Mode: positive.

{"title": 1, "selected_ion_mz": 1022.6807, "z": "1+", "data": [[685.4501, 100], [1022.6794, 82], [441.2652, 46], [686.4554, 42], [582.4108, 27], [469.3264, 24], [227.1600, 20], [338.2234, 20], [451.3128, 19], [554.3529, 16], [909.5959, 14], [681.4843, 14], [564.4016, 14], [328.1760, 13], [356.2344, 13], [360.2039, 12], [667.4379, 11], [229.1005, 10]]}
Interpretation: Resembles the [M+H]+ spectrum of Surfactin C (CC(C)CCCCCCCCCC1CC(=O)NC(CCC(=O)O)C(=O)NC(CC(C)C)C(=O)NC(CC(C)C)C(=O)NC(C(C)C)C(=O)NC(CC(=O)O)C(=O)NC(CC(C)C)C(=O)NC(CC(C)C)C(=O)O1, m/z 1036.6904); the precursor differs by -CH2. So [M+H]+ of C52H91N7O13. The scaffold is a hypothesis. Eluted at 366 s.
Fragment ions: 1022.6794 = C52H92N7O13+ (precursor); 909.5959 = C51H81N4O10+; 681.4843 = C41H65N2O6+; 441.2652 = C28H33N4O+

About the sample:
Sample origin: Micrococcus sp.
MS platform: impact HD
Sample: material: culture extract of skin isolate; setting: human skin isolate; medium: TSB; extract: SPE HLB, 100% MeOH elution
Dataset: Human Skin Microbiome Isolates
